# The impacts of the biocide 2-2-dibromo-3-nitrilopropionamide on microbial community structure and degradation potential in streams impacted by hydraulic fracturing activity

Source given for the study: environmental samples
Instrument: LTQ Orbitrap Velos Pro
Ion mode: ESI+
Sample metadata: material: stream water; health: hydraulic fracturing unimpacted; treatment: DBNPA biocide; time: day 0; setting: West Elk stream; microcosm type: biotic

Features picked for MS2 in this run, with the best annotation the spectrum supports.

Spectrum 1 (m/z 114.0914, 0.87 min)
72.0807:100[C4H10N+ (C2H2O lost)] 86.0599:5[C4H8NO+ (C2H4 lost)] 86.0964:6[C5H12N+ (CO lost)] 96.0808:12[C6H10N+ (H2O lost)] 97.0843:3 105.9350:4
Interpretation: Ion formula C6H12NO+; adduct and structure open.

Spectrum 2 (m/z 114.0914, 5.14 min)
70.0652:4[C4H8N+ (C2H4O lost)] 72.0807:100[C4H10N+ (C2H2O lost)] 86.0600:7[C4H8NO+ (C2H4 lost)] 86.0965:6[C5H12N+ (CO lost)] 96.0808:11[C6H10N+ (H2O lost)]
Interpretation: Ion formula C6H12NO+; adduct and structure open.

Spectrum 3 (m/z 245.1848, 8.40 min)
100.1121:19[C6H14N+] 117.1387:8[C6H17N2+] 209.1648:100[C12H21N2O+ (2 H2O lost)] 210.1489:7[C12H20NO2+ (H2O + NH3 lost)] 227.1755:55[C12H23N2O2+ (H2O lost)] 228.1231:5 245.1860:3[C12H25N2O3+ precursor]
Interpretation: Likely formula C12H24N2O3 ([M+H]+, ion C12H25N2O3+).
Candidates for C12H24N2O3 [M+H]+, with the chance of each: 14% 6-(6-aminohexylamino)-6-oxohexanoic acid, NCCCCCCNC(=O)CCCCC(=O)O (in silico); 86% none of these

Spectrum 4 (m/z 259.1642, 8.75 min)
114.0913:19[C6H12NO+] 128.0706:9[C6H10NO2+] 224.1281:6[C12H18NO3+ (H2O + NH3 lost)] 241.1547:69[C12H21N2O3+ (H2O lost)] 242.1386:100[C12H20NO4+ (NH3 lost)]
Interpretation: Likely formula C12H22N2O4 ([M+H]+, ion C12H23N2O4+).
Candidates for C12H22N2O4 [M+H]+, with the chance of each: 12% NC(=O)CCCCC(=O)NCCCCCC(=O)O (in silico); 88% none of these

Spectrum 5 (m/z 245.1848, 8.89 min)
100.1121:21[C6H14N+] 117.1387:8[C6H17N2+] 209.1649:100[C12H21N2O+ (2 H2O lost)] 210.1490:8[C12H20NO2+ (H2O + NH3 lost)] 227.1755:50[C12H23N2O2+ (H2O lost)] 245.1861:30[C12H25N2O3+ precursor]
Interpretation: Likely formula C12H24N2O3 ([M+H]+, ion C12H25N2O3+).
Candidates for C12H24N2O3 [M+H]+, with the chance of each: 14% 6-(6-aminohexylamino)-6-oxohexanoic acid, NCCCCCCNC(=O)CCCCC(=O)O (in silico); 86% none of these

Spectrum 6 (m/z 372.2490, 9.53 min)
227.1765:4[C12H23N2O2+] 245.1871:6[C12H25N2O3+] 336.2296:7[C18H30N3O3+ (2 H2O lost)] 337.2137:54[C18H29N2O4+ (H2O + NH3 lost)] 354.2402:100[C18H32N3O4+ (H2O lost)] 355.2241:84[C18H31N2O5+ (NH3 lost)]
Interpretation: Likely formula C18H33N3O5 ([M+H]+, ion C18H34N3O5+).

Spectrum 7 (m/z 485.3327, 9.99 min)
244.2030:13[C12H26N3O2+] 337.2136:32[C18H29N2O4+] 338.2169:41 354.2401:25 355.2428:42 356.2276:32 359.2747:13 467.3246:23[C24H43N4O5+ (H2O lost)] 468.3289:98[C24H44N4O5+•] 469.3120:100[C24H43N3O6+•]
Interpretation: Likely formula C24H44N4O6 ([M+H]+, ion C24H45N4O6+).

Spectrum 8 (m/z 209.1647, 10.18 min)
82.0654:1 83.0858:3[C6H11+] 84.0810:1 96.0811:2[C6H10N+] 100.1124:41[C6H14N+] 110.0604:5[C6H8NO+ (C6H13N lost)] 127.0871:27[C6H11N2O+ (C6H10 lost)] 139.0871:42[C7H11N2O+ (C5H10 lost)] 192.1391:3[C12H18NO+ (NH3 lost)] 209.1655:100[C12H21N2O+ precursor]
Interpretation: Likely formula C12H20N2O ([M+H]+, ion C12H21N2O+).
